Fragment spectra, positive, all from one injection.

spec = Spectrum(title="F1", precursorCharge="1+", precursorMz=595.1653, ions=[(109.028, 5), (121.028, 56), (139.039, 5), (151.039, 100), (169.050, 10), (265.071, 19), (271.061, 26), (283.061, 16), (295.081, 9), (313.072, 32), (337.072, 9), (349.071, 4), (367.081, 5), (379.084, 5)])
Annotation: Composition C27H31O15+; not identified further. (p = 0.98). Observed at 531 s.
Peak assignments: 109.028 C6H5O2+; 121.028 C7H5O2+; 139.039 C7H7O3+; 151.039 C8H7O3+; 169.050 C8H9O4+; 295.081 C14H15O7+; 367.081 C20H15O7+

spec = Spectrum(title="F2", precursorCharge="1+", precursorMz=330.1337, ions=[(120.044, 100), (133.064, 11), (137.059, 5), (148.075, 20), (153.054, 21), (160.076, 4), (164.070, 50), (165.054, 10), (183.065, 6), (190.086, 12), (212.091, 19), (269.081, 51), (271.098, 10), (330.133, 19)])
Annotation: Likely formula C18H19NO5 ([M+H]+, ion C18H20NO5+). (p = 0.95). Observed at 532 s.
Peak assignments: 120.044 C7H6NO+; 133.064 C9H9O+; 137.059 C8H9O2+; 148.075 C9H10NO+; 153.054 C8H9O3+; 160.076 C10H10NO+; 164.070 C9H10NO2+; 165.054 C9H9O3+; 183.065 C9H11O4+; 190.086 C11H12NO2+; 212.091 C10H14NO4+; 269.081 C16H13O4+; 330.133 precursor

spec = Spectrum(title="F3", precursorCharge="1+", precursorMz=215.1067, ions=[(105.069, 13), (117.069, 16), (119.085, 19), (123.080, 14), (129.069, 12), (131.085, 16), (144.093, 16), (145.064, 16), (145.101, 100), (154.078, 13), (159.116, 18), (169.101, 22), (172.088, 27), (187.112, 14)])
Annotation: Composition C14H15O2+; not identified further. (p = 1.00). Observed at 534 s.
Peak assignments: 105.069 C8H9+; 117.069 C9H9+; 119.085 C9H11+; 123.080 C8H11O+; 129.069 C10H9+; 131.085 C10H11+; 144.093 C11H12+•; 145.064 C10H9O+; 145.101 C11H13+; 154.078 C12H10+•; 159.116 C12H15+; 169.101 C13H13+; 172.088 C12H12O+•; 187.112 C13H15O+

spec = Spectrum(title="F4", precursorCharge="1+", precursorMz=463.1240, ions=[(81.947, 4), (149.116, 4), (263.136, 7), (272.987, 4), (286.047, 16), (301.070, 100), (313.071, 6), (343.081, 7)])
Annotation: Composition C22H23O11+; not identified further. (p = 1.00). Observed at 535 s.
Peak assignments: 272.987 C9H5O10+; 286.047 C15H10O6+•; 301.070 C16H13O6+

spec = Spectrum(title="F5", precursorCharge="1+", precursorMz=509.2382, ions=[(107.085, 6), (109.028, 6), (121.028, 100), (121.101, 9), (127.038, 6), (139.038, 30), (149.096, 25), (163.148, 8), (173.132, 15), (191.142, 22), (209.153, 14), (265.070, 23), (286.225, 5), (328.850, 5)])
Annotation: Composition C26H37O10+; not identified further. (p = 0.94). Observed at 545 s.
Peak assignments: 107.085 C8H11+; 109.028 C6H5O2+; 121.028 C7H5O2+; 121.101 C9H13+; 127.038 C6H7O3+; 139.038 C7H7O3+; 149.096 C10H13O+; 163.148 C12H19+; 173.132 C13H17+; 191.142 C13H19O+; 209.153 C13H21O2+; 265.070 C13H13O6+

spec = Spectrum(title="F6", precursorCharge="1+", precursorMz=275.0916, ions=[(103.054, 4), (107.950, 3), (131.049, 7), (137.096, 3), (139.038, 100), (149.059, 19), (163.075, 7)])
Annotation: Likely formula C15H14O5 ([M+H]+, ion C15H15O5+). (p = 0.99). Observed at 548 s.
Candidates for C15H14O5 [M+H]+, with the chance of each: Luteoliflavan, Oc1cc(O)c2c(c1)OC(c1ccc(O)c(O)c1)CC2 (12%); Afzelechin, Oc1ccc(C2Oc3cc(O)cc(O)c3CC2O)cc1 (12%); none of these (76%)
Peak assignments: 131.049 C9H7O+; 139.038 C7H7O3+; 149.059 C9H9O2+; 163.075 C10H11O2+

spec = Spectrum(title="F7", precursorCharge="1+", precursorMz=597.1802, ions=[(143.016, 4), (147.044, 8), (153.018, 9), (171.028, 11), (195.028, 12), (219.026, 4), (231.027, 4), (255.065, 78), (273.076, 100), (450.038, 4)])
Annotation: Composition C27H33O15+; not identified further. (p = 0.99). Observed at 550 s.
Peak assignments: 147.044 C9H7O2+; 153.018 C7H5O4+; 171.028 C7H7O5+; 195.028 C9H7O5+; 231.027 C12H7O5+; 255.065 C15H11O4+; 273.076 C15H13O5+

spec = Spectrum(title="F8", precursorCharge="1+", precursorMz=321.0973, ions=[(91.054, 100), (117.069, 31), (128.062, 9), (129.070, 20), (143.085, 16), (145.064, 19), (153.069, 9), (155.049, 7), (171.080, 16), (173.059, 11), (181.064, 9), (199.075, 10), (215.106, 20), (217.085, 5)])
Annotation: Ion formula probably C16H17O7+. (p = 0.52). Observed at 552 s.
Peak assignments: 91.054 C7H7+; 117.069 C9H9+; 129.070 C10H9+; 143.085 C11H11+; 145.064 C10H9O+; 153.069 C12H9+; 155.049 C11H7O+; 171.080 C12H11O+; 173.059 C11H9O2+; 181.064 C13H9O+; 199.075 C13H11O2+; 215.106 C14H15O2+; 217.085 C13H13O3+

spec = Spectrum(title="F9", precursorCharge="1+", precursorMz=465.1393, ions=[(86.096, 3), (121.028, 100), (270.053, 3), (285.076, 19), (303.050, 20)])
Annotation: Likely formula C22H24O11 ([M+H]+, ion C22H25O11+). (p = 0.91). Observed at 553 s.
Peak assignments: 121.028 C7H5O2+; 285.076 C16H13O5+

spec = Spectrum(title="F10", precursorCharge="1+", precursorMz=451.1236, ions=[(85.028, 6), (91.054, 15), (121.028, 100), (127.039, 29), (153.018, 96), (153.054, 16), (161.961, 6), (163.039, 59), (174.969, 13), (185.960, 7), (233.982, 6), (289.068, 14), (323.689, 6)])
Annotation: Likely formula C21H22O11 ([M+H]+, ion C21H23O11+). Likely class: Flavonoids. (p = 0.99). Observed at 554 s.
Peak assignments: 85.028 C4H5O2+; 91.054 C7H7+; 121.028 C7H5O2+; 127.039 C6H7O3+; 153.018 C7H5O4+; 153.054 C8H9O3+; 163.039 C9H7O3+

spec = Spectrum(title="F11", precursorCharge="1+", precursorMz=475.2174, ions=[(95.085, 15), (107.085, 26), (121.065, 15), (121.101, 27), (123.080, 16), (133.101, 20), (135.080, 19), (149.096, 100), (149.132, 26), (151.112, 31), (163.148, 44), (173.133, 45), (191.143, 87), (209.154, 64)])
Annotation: Composition C22H35O11+; not identified further. (p = 1.00). Observed at 556 s.
Peak assignments: 95.085 C7H11+; 107.085 C8H11+; 121.065 C8H9O+; 121.101 C9H13+; 123.080 C8H11O+; 133.101 C10H13+; 135.080 C9H11O+; 149.096 C10H13O+; 149.132 C11H17+; 151.112 C10H15O+; 163.148 C12H19+; 173.133 C13H17+; 191.143 C13H19O+; 209.154 C13H21O2+

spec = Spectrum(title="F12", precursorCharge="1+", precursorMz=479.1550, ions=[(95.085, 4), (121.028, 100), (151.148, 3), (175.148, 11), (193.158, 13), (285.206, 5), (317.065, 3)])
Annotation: Ion formula probably C23H27O11+. (p = 0.64). Observed at 558 s.
Peak assignments: 121.028 C7H5O2+; 175.148 C13H19+; 193.158 C13H21O+

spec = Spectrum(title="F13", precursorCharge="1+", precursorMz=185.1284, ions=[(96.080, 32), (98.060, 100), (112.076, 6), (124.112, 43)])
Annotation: Composition C9H17N2O2+; not identified further. (p = 0.99). Observed at 559 s.
Peak assignments: 96.080 C6H10N+; 98.060 C5H8NO+; 112.076 C6H10NO+; 124.112 C8H14N+

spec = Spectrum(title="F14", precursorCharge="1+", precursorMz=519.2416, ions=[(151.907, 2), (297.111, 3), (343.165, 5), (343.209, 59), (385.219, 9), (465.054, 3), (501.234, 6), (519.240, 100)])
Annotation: Likely formula C22H40O12 ([M+Na]+, ion C22H40NaO12+). (p = 0.97). Observed at 559 s.
Peak assignments: 343.209 C16H32NaO6+; 385.219 C18H34NaO7+; 519.240 precursor

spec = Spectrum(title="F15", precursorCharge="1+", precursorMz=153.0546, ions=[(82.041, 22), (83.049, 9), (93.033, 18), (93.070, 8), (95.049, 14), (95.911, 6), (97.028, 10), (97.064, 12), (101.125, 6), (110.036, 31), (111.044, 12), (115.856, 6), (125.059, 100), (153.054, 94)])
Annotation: Composition C8H9O3+; not identified further. (p = 1.00). Observed at 562 s.
Peak assignments: 83.049 C5H7O+; 93.033 C6H5O+; 95.049 C6H7O+; 97.028 C5H5O2+; 97.064 C6H9O+; 110.036 C6H6O2+•; 111.044 C6H7O2+; 125.059 C7H9O2+; 153.054 precursor

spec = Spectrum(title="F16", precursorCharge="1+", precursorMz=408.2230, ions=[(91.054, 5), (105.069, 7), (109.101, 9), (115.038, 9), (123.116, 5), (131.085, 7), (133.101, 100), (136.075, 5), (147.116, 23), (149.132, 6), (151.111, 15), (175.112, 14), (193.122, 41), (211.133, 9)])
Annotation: Likely formula C18H30O9 ([M+NH4]+, ion C18H34NO9+). (p = 0.97). Observed at 564 s.
Peak assignments: 91.054 C7H7+; 105.069 C8H9+; 109.101 C8H13+; 115.038 C5H7O3+; 123.116 C9H15+; 131.085 C10H11+; 133.101 C10H13+; 147.116 C11H15+; 149.132 C11H17+; 151.111 C10H15O+; 175.112 C12H15O+; 193.122 C12H17O2+; 211.133 C12H19O3+

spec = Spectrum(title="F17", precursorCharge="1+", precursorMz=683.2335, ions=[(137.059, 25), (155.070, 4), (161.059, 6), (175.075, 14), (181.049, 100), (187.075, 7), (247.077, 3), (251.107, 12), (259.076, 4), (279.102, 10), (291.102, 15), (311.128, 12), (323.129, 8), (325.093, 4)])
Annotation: Composition C35H39O14+; not identified further. (p = 0.99). Observed at 564 s.
Peak assignments: 137.059 C8H9O2+; 161.059 C10H9O2+; 175.075 C11H11O2+; 181.049 C9H9O4+; 187.075 C12H11O2+

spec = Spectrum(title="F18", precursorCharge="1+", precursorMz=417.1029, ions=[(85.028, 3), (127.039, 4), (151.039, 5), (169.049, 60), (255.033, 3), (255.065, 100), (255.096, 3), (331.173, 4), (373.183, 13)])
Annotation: Composition C17H21O12+; not identified further. (p = 0.97). Observed at 565 s.
Peak assignments: 127.039 C6H7O3+; 151.039 C8H7O3+; 169.049 C8H9O4+; 255.065 C15H11O4+

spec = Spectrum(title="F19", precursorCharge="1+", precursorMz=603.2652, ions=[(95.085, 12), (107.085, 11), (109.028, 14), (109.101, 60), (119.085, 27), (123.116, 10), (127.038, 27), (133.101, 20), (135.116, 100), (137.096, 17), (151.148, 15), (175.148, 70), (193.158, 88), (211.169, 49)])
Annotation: Composition C28H43O14+; not identified further. (p = 0.95). Observed at 566 s.
Peak assignments: 95.085 C7H11+; 107.085 C8H11+; 109.028 C6H5O2+; 109.101 C8H13+; 119.085 C9H11+; 123.116 C9H15+; 127.038 C6H7O3+; 133.101 C10H13+; 135.116 C10H15+; 137.096 C9H13O+; 151.148 C11H19+; 175.148 C13H19+; 193.158 C13H21O+; 211.169 C13H23O2+

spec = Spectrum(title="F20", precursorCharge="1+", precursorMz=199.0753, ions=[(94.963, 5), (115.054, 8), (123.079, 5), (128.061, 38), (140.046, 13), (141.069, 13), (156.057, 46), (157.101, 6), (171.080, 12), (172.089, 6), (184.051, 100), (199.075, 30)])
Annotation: Composition C13H11O2+; not identified further. (p = 1.00). Observed at 570 s.
Peak assignments: 115.054 C9H7+; 128.061 C10H8+•; 141.069 C11H9+; 156.057 C11H8O+•; 171.080 C12H11O+; 184.051 C12H8O2+•; 199.075 precursor

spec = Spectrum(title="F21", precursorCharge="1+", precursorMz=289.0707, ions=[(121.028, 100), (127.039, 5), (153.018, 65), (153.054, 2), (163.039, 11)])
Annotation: Likely formula C15H12O6 ([M+H]+, ion C15H13O6+). (p = 1.00). Observed at 570 s.
Candidates for C15H12O6 [M+H]+, with the chance of each: 2,4,4',6-tetrahydroxydibenzoylmethane, O=C(CC(=O)c1c(O)cc(O)cc1O)c1ccc(O)cc1 (15%); O=C1C=C(O)C2=C(O)CC(O)(c3ccc(O)cc3)OC2=C1 (15%); none of these (70%)
Peak assignments: 121.028 C7H5O2+; 127.039 C6H7O3+; 153.018 C7H5O4+; 163.039 C9H7O3+

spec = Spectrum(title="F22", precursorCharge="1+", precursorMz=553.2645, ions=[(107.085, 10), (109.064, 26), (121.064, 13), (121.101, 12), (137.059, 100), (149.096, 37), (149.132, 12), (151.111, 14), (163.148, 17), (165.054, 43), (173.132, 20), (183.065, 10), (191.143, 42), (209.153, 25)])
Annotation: Composition C28H41O11+; not identified further. (p = 0.95). Observed at 573 s.
Peak assignments: 107.085 C8H11+; 109.064 C7H9O+; 121.064 C8H9O+; 121.101 C9H13+; 137.059 C8H9O2+; 149.096 C10H13O+; 149.132 C11H17+; 151.111 C10H15O+; 163.148 C12H19+; 165.054 C9H9O3+; 173.132 C13H17+; 183.065 C9H11O4+; 191.143 C13H19O+; 209.153 C13H21O2+

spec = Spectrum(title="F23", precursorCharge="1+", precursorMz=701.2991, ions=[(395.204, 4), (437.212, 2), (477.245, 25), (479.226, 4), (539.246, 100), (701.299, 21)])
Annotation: Likely formula C31H50O16 ([M+Na]+, ion C31H50NaO16+). (p = 0.99). Observed at 573 s.

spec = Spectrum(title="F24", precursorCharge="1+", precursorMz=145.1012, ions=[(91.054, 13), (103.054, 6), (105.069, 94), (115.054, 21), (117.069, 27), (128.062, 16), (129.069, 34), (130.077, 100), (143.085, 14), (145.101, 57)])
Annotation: Composition C11H13+; not identified further. (p = 1.00). Observed at 575 s.
Peak assignments: 91.054 C7H7+; 103.054 C8H7+; 105.069 C8H9+; 115.054 C9H7+; 117.069 C9H9+; 129.069 C10H9+; 130.077 C10H10+•; 145.101 precursor

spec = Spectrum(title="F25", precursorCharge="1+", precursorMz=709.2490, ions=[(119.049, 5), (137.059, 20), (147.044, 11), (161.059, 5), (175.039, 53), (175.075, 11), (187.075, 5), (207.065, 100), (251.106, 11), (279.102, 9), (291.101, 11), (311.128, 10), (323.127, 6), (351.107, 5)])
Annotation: Composition C37H41O14+; not identified further. (p = 0.96). Observed at 577 s.
Peak assignments: 119.049 C8H7O+; 137.059 C8H9O2+; 147.044 C9H7O2+; 161.059 C10H9O2+; 175.039 C10H7O3+; 175.075 C11H11O2+; 187.075 C12H11O2+; 207.065 C11H11O4+; 251.106 C17H15O2+; 291.101 C19H15O3+; 311.128 C19H19O4+; 323.127 C20H19O4+

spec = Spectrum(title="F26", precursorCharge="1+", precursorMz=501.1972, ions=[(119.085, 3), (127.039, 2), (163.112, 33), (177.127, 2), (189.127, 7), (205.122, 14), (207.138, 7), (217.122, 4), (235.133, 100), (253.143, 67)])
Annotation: Composition C23H33O12+; not identified further. (p = 0.97). Observed at 577 s.
Peak assignments: 163.112 C11H15O+; 189.127 C13H17O+; 205.122 C13H17O2+; 207.138 C13H19O2+; 217.122 C14H17O2+; 235.133 C14H19O3+; 253.143 C14H21O4+

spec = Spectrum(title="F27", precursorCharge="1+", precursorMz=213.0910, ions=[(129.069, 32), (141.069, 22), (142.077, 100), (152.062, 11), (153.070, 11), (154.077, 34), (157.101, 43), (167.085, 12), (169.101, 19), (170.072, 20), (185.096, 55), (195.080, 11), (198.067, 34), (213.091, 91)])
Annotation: Composition C14H13O2+; not identified further. (p = 1.00). Observed at 581 s.
Peak assignments: 129.069 C10H9+; 141.069 C11H9+; 142.077 C11H10+•; 152.062 C12H8+•; 153.070 C12H9+; 154.077 C12H10+•; 157.101 C12H13+; 167.085 C13H11+; 169.101 C13H13+; 170.072 C12H10O+•; 185.096 C13H13O+; 195.080 C14H11O+; 198.067 C13H10O2+•; 213.091 precursor

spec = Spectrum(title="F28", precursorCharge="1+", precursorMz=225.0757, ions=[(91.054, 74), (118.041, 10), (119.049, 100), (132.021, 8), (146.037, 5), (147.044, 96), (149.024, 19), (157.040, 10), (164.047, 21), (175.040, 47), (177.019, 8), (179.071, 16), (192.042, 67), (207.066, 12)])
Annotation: Composition C11H13O5+; not identified further. Another ion of the same compound would help confirm this. (p = 0.98). Observed at 584 s.
Peak assignments: 91.054 C7H7+; 118.041 C8H6O+•; 119.049 C8H7O+; 147.044 C9H7O2+

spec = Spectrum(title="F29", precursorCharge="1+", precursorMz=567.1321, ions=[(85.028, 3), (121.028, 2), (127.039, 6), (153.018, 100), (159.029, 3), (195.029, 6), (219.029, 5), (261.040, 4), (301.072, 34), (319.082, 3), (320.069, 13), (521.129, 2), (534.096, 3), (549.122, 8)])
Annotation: Not annotated. Observed at 584 s.

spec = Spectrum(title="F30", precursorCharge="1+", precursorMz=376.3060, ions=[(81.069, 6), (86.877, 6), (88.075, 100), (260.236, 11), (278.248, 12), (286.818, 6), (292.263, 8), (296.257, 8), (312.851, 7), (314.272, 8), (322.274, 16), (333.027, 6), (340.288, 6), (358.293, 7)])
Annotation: Likely formula C20H41NO5 ([M+H]+, ion C20H42NO5+). (p = 0.94). Observed at 587 s.
Peak assignments: 81.069 C6H9+; 88.075 C4H10NO+; 260.236 C18H30N+; 278.248 C18H32NO+; 292.263 C19H34NO+; 296.257 C18H34NO2+; 358.293 C20H40NO4+

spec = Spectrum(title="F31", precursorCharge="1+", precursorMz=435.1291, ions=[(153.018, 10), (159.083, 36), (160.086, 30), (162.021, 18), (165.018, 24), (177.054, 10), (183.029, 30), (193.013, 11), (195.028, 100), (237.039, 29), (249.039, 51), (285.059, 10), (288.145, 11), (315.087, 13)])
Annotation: Likely formula C21H22O10 ([M+H]+, ion C21H23O10+). (p = 0.90). Observed at 587 s.
Peak assignments: 153.018 C7H5O4+; 165.018 C8H5O4+; 177.054 C10H9O3+; 183.029 C8H7O5+; 193.013 C9H5O5+; 195.028 C9H7O5+; 237.039 C11H9O6+; 249.039 C12H9O6+; 285.059 C12H13O8+

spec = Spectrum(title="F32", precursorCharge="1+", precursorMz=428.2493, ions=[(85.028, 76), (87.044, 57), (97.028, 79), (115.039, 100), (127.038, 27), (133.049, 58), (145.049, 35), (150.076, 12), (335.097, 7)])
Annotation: Likely formula C18H34O10 ([M+NH4]+, ion C18H38NO10+). (p = 0.97). Observed at 589 s.
Peak assignments: 85.028 C4H5O2+; 87.044 C4H7O2+; 97.028 C5H5O2+; 115.039 C5H7O3+; 127.038 C6H7O3+; 133.049 C5H9O4+; 145.049 C6H9O4+; 150.076 C5H12NO4+

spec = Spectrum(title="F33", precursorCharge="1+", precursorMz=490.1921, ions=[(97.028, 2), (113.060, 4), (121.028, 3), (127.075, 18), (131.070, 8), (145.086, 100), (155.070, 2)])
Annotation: Likely formula C21H28O12 ([M+NH4]+, ion C21H32NO12+). (p = 0.89). Observed at 590 s.
Peak assignments: 113.060 C6H9O2+; 127.075 C7H11O2+; 131.070 C6H11O3+; 145.086 C7H13O3+

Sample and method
Species: Sorghum bicolor
Acquired on: Orbitrap Fusion
Study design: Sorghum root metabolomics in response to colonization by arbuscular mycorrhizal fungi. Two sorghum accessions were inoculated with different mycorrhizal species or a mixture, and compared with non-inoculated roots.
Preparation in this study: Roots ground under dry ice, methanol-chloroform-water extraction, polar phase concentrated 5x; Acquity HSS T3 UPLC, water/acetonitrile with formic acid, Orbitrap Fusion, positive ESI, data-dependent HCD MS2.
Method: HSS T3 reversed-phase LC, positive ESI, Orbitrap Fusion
Strain: accession PI56
Material: root
Project: Sorghum Root Metabolomics
